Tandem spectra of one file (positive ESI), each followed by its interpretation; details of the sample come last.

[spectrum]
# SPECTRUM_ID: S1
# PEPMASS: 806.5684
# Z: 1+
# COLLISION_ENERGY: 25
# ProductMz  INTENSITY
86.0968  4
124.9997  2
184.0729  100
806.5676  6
[M+H]+ of PC 38:6, C46H80NO8P. Elutes at 21.4 min.
Assigned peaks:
  m/z 184.0729 C5H15NO4P+
  m/z 806.5676 C46H81NO8P+ precursor

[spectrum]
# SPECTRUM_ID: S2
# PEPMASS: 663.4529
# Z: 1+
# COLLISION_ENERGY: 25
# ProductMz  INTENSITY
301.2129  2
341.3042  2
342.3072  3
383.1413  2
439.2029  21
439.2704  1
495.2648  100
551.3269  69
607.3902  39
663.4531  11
Neutral formula C42H63O4P ([M+H]+); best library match Tris(2,4-di-tert-butylphenyl)phosphate, SMILES CC(C)(C)c1ccc(OP(=O)(Oc2ccc(C(C)(C)C)cc2C(C)(C)C)Oc2ccc(C(C)(C)C)cc2C(C)(C)C)c(C(C)(C)C)c1. Isomers are not excluded. Compound class: Organic acids and derivatives > Organic phosphoric acids and derivatives. Elutes at 21.4 min.
Assigned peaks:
  m/z 383.1413 C22H24O4P+
  m/z 439.2029 C26H32O4P+
  m/z 495.2648 C30H40O4P+
  m/z 607.3902 C38H56O4P+
  m/z 663.4531 C42H64O4P+ precursor

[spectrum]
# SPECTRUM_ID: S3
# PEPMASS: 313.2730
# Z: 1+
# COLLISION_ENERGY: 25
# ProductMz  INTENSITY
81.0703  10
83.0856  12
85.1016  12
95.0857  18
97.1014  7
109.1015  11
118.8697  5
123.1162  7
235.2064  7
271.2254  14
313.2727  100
Composition C19H37O3+; not identified further. Class: Glycerolipids. May be an in-source fragment. Elutes at 21.4 min.
Assigned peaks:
  m/z 81.0703 C6H9+
  m/z 83.0856 C6H11+
  m/z 85.1016 C6H13+
  m/z 95.0857 C7H11+
  m/z 97.1014 C7H13+
  m/z 109.1015 C8H13+
  m/z 123.1162 C9H15+
  m/z 235.2064 C16H27O+
  m/z 313.2727 C19H37O3+ precursor

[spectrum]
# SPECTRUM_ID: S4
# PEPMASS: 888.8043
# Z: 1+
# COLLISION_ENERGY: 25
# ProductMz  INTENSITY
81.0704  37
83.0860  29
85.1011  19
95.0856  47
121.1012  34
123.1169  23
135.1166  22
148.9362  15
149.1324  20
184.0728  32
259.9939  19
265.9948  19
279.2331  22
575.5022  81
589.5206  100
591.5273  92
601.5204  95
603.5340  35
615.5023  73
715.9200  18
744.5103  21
triacylglycerol; TG 53:3; C56H102O6; [M+NH4]+. Sum composition; the individual chains are not resolved. Elutes at 21.4 min.
Assigned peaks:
  m/z 81.0704 C6H9+
  m/z 83.0860 C6H11+
  m/z 85.1011 C6H13+
  m/z 95.0856 C7H11+
  m/z 121.1012 C9H13+
  m/z 123.1169 C9H15+
  m/z 135.1166 C10H15+
  m/z 149.1324 C11H17+
  m/z 279.2331 C18H31O2+
  m/z 575.5022 C37H67O4+
  m/z 589.5206 C38H69O4+
  m/z 601.5204 C39H69O4+
  m/z 603.5340 C39H71O4+

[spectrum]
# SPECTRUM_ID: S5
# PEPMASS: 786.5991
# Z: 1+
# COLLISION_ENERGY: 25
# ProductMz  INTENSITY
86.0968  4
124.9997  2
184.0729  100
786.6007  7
Composition C44H85NO8P+; not identified further. Class: Glycerophospholipids. Elutes at 21.4 min.
Assigned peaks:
  m/z 184.0729 C5H15NO4P+
  m/z 786.6007 C44H85NO8P+ precursor

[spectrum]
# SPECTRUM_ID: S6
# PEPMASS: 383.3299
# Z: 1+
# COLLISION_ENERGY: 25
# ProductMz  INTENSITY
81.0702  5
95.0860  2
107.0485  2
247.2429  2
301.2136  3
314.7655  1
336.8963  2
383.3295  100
Composition C27H43O+; not identified further. Class: Steroids and steroid derivatives. Elutes at 21.4 min.
Assigned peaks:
  m/z 81.0702 C6H9+
  m/z 95.0860 C7H11+
  m/z 107.0485 C7H7O+
  m/z 247.2429 C18H31+
  m/z 383.3295 C27H43O+ precursor
Candidates, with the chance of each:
  0.29 3,5-cholestadien-7-one, CC(C)CCCC(C)C1CCC2C3C(=O)C=C4C=CCCC4(C)C3CCC12C as [M+H]+
  0.13 7-Oxocholesterol, CC(C)CCCC(C)C1CCC2C3C(=O)C=C4CC(O)CCC4(C)C3CCC12C as [M+H-H2O]+
  0.07 CC(C)CCCC(C)C1CCC2C3C(C=O)=C4C=CCCC4(C)C3CCC12C as [M+H]+
  0.05 CC1=C(C#CC2=CCCC3(C)C2CCC3C(C)CCCC(C)C)CC(O)CC1 as [M+H]+
  0.03 CC(C)CCCC(C)C1CCC2C3CC(=O)C4=CC=CCC4(C)C3CCC12C as [M+H]+
  0.43 something else

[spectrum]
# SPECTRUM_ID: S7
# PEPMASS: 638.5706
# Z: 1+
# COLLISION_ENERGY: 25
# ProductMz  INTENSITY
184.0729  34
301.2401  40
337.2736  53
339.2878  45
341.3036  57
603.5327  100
Formula only (level 4): ion C39H76NO5+; adduct uncertain. Elutes at 21.5 min.
Assigned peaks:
  m/z 184.0729 C9H12O4+•
  m/z 301.2401 C20H31NO+•
  m/z 337.2736 C21H37O3+

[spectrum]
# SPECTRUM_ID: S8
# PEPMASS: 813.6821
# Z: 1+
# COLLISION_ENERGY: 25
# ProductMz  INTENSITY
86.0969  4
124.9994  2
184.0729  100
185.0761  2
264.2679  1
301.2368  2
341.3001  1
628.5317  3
[M+H]+ of SM 42:2;O2, C47H93N2O6P (rule-based lipid annotation). Elutes at 21.5 min.
Assigned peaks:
  m/z 86.0969 C5H12N+
  m/z 184.0729 C5H15NO4P+

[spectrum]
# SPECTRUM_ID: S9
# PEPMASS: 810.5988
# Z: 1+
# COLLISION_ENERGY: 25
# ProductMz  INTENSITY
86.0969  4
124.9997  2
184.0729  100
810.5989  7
Likely formula C46H84NO8P ([M+H]+, ion C46H85NO8P+). Class: Glycerophospholipids. Elutes at 21.5 min.
Assigned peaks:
  m/z 184.0729 C5H15NO4P+
  m/z 810.5989 C46H85NO8P+ precursor

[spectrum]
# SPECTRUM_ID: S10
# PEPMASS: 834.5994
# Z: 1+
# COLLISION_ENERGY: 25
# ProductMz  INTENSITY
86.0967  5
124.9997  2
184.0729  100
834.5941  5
Likely formula C48H84NO8P ([M+H]+, ion C48H85NO8P+). Class: Glycerophospholipids. Elutes at 21.5 min.
Assigned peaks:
  m/z 86.0967 C5H12N+
  m/z 184.0729 C5H15NO4P+
  m/z 834.5941 C48H85NO8P+ precursor

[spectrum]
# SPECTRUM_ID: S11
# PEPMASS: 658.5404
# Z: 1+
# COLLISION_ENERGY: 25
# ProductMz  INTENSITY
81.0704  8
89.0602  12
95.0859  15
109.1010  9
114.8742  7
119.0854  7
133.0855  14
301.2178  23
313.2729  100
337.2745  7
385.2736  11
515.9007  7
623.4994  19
Likely formula C41H68O5 ([M+NH4]+, ion C41H72NO5+). Class: Glycerolipids. Elutes at 21.5 min.
Assigned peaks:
  m/z 81.0704 C6H9+
  m/z 95.0859 C7H11+
  m/z 109.1010 C8H13+
  m/z 119.0854 C9H11+
  m/z 301.2178 C20H29O2+
  m/z 313.2729 C19H37O3+
  m/z 337.2745 C21H37O3+
  m/z 385.2736 C25H37O3+

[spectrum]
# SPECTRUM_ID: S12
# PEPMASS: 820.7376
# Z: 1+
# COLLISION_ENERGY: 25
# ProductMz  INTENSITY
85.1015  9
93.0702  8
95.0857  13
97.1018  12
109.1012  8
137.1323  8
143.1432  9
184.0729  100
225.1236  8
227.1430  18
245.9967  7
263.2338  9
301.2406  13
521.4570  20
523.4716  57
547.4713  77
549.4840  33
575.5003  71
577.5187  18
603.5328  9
Level 3: TG 48:2 | C51H94O6 | [M+NH4]+. Sum composition; the individual chains are not resolved. Elutes at 21.5 min.
Assigned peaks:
  m/z 85.1015 C6H13+
  m/z 93.0702 C7H9+
  m/z 95.0857 C7H11+
  m/z 97.1018 C7H13+
  m/z 109.1012 C8H13+
  m/z 137.1323 C10H17+
  m/z 143.1432 C9H19O+
  m/z 227.1430 C16H19O+
  m/z 301.2406 C20H31NO+•
  m/z 521.4570 C33H61O4+
  m/z 523.4716 C33H63O4+
  m/z 547.4713 C35H63O4+
  m/z 577.5187 C37H69O4+

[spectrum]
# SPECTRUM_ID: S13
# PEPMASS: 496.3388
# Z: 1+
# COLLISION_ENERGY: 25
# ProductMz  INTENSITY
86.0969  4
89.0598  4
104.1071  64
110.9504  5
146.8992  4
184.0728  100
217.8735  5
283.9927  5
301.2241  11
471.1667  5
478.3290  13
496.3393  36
Level 3: LPC 16:0 | C24H50NO7P | [M+H]+. The spectrum gives chain length, not branching or attachment site. Elutes at 21.5 min.
Assigned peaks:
  m/z 86.0969 C5H12N+
  m/z 104.1071 C5H14NO+
  m/z 184.0728 C5H15NO4P+
  m/z 478.3290 C24H49NO6P+
  m/z 496.3393 C24H51NO7P+ precursor

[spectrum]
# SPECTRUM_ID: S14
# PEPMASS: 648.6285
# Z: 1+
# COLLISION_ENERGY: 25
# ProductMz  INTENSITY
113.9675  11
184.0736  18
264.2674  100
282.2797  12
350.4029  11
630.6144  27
Head-group and chain ions give ceramide: Cer 18:1;O2/24:1, C42H81NO3, [M+H]+. Elutes at 21.5 min.
Assigned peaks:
  m/z 282.2797 C18H36NO+

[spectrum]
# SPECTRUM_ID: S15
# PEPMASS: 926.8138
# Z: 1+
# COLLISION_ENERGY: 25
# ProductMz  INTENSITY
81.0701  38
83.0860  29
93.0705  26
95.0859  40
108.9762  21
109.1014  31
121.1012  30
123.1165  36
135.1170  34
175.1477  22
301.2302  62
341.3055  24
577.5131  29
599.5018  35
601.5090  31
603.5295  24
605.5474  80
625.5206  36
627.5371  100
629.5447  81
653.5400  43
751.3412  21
Composition C59H108NO6+; not identified further. Class: Glycerolipids. Elutes at 21.5 min.
Assigned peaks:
  m/z 81.0701 C6H9+
  m/z 83.0860 C6H11+
  m/z 93.0705 C7H9+
  m/z 95.0859 C7H11+
  m/z 108.9762 CHO6+
  m/z 109.1014 C8H13+
  m/z 121.1012 C9H13+
  m/z 123.1165 C9H15+
  m/z 135.1170 C10H15+
  m/z 175.1477 C13H19+
  m/z 341.3055 C21H41O3+
  m/z 599.5018 C39H67O4+
  m/z 601.5090 C38H67NO4+•
  m/z 625.5206 C41H69O4+
  m/z 627.5371 C41H71O4+
  m/z 653.5400 C42H71NO4+•

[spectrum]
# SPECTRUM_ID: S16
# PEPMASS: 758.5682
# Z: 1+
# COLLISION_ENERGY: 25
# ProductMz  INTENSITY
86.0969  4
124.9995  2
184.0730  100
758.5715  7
[M+H]+ of PC 34:2, C42H80NO8P. Elutes at 21.5 min.
Assigned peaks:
  m/z 184.0730 C5H15NO4P+
  m/z 758.5715 C42H81NO8P+ precursor

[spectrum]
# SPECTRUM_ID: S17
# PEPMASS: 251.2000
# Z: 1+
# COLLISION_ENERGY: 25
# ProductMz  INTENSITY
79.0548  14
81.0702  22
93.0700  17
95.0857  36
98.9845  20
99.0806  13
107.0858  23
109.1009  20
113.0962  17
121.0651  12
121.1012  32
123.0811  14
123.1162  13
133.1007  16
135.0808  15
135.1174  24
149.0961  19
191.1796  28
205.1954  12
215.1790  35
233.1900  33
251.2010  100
Composition C16H27O2+; not identified further. Elutes at 21.5 min.
Assigned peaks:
  m/z 79.0548 C6H7+
  m/z 81.0702 C6H9+
  m/z 93.0700 C7H9+
  m/z 95.0857 C7H11+
  m/z 99.0806 C6H11O+
  m/z 107.0858 C8H11+
  m/z 109.1009 C8H13+
  m/z 113.0962 C7H13O+
  m/z 121.0651 C8H9O+
  m/z 121.1012 C9H13+
  m/z 123.0811 C8H11O+
  m/z 123.1162 C9H15+
  m/z 133.1007 C10H13+
  m/z 135.0808 C9H11O+
  m/z 135.1174 C10H15+
  m/z 149.0961 C10H13O+
  m/z 191.1796 C14H23+
  m/z 205.1954 C15H25+
  m/z 215.1790 C16H23+
  m/z 233.1900 C16H25O+
  m/z 251.2010 C16H27O2+ precursor

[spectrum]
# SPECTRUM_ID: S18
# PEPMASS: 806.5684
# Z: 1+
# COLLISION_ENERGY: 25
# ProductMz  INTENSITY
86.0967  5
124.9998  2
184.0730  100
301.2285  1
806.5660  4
[M+H]+ of PC 38:6, C46H80NO8P. Elutes at 21.5 min.
Assigned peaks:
  m/z 86.0967 C5H12N+
  m/z 184.0730 C5H15NO4P+
  m/z 806.5660 C46H81NO8P+ precursor

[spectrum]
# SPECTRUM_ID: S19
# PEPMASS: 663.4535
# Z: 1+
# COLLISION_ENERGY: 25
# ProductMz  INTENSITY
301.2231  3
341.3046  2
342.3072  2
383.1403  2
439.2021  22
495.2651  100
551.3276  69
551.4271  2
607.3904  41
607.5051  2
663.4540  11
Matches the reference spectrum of Tris(2,4-di-tert-butylphenyl)phosphate. Formula C42H63O4P, ion [M+H]+, structure CC(C)(C)c1ccc(OP(=O)(Oc2ccc(C(C)(C)C)cc2C(C)(C)C)Oc2ccc(C(C)(C)C)cc2C(C)(C)C)c(C(C)(C)C)c1. A positional isomer or stereoisomer could give the same spectrum. Belongs to Organic phosphoric acids and derivatives. Elutes at 21.5 min.
Assigned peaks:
  m/z 383.1403 C22H24O4P+
  m/z 439.2021 C26H32O4P+
  m/z 495.2651 C30H40O4P+
  m/z 551.3276 C34H48O4P+
  m/z 607.3904 C38H56O4P+
  m/z 663.4540 C42H64O4P+ precursor

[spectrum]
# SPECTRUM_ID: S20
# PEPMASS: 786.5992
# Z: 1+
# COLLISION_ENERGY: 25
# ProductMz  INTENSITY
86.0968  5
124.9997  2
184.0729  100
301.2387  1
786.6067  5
Composition C44H85NO8P+; not identified further. Class: Glycerophospholipids. Elutes at 21.6 min.
Assigned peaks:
  m/z 86.0968 C5H12N+
  m/z 184.0729 C5H15NO4P+
  m/z 786.6067 C44H85NO8P+ precursor

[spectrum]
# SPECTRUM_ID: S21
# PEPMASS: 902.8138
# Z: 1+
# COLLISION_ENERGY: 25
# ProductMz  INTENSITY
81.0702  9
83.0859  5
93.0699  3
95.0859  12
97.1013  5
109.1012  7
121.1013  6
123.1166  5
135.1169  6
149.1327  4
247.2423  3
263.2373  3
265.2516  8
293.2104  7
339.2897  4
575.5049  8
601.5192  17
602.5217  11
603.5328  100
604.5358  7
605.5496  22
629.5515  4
triacylglycerol; TG 54:3; C57H104O6; [M+NH4]+. Elutes at 21.6 min.
Assigned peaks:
  m/z 81.0702 C6H9+
  m/z 83.0859 C6H11+
  m/z 95.0859 C7H11+
  m/z 97.1013 C7H13+
  m/z 109.1012 C8H13+
  m/z 121.1013 C9H13+
  m/z 123.1166 C9H15+
  m/z 135.1169 C10H15+
  m/z 293.2104 C18H29O3+
  m/z 339.2897 C21H39O3+
  m/z 575.5049 C37H67O4+
  m/z 601.5192 C39H69O4+
  m/z 605.5496 C39H73O4+

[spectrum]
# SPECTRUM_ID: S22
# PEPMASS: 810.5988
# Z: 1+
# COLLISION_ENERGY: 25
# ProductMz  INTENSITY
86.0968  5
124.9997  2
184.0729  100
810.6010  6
Likely formula C46H84NO8P ([M+H]+, ion C46H85NO8P+). Class: Glycerophospholipids. Elutes at 21.6 min.
Assigned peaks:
  m/z 86.0968 C5H12N+
  m/z 184.0729 C5H15NO4P+
  m/z 810.6010 C46H85NO8P+ precursor

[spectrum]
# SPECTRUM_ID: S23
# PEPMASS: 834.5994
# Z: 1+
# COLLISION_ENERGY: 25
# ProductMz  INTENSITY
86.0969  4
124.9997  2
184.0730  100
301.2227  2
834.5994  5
Likely formula C48H84NO8P ([M+H]+, ion C48H85NO8P+). Class: Glycerophospholipids. Elutes at 21.6 min.
Assigned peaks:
  m/z 86.0969 C5H12N+
  m/z 184.0730 C5H15NO4P+
  m/z 834.5994 C48H85NO8P+ precursor

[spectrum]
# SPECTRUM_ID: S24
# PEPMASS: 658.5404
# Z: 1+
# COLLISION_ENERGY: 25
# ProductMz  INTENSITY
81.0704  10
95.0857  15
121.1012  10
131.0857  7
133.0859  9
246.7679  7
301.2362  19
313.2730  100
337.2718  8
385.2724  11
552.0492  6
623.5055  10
Likely formula C41H68O5 ([M+NH4]+, ion C41H72NO5+). Class: Glycerolipids. Elutes at 21.6 min.
Assigned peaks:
  m/z 81.0704 C6H9+
  m/z 95.0857 C7H11+
  m/z 121.1012 C9H13+
  m/z 131.0857 C10H11+
  m/z 313.2730 C19H37O3+
  m/z 623.5055 C41H67O4+

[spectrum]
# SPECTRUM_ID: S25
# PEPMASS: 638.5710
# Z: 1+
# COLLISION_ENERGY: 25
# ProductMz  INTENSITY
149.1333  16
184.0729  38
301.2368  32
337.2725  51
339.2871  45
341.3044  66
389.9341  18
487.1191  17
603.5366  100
[M+NH4]+ of DG 18:0_18:2, C39H72O5 (rule-based lipid annotation). Elutes at 21.6 min.
Assigned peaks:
  m/z 149.1333 C11H17+
  m/z 301.2368 C17H33O4+
  m/z 341.3044 C21H41O3+
  m/z 603.5366 C39H71O4+

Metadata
Acquired on: Thermo Q Exactive Plus Orbitrap
This injection: run type: pooled QC; method: positive mode, reversed phase C18; chromatography: Reversed phase; ACQUITY UPLC CSH C18 (100 x 2.1mm,1.7um); material: Liver
Data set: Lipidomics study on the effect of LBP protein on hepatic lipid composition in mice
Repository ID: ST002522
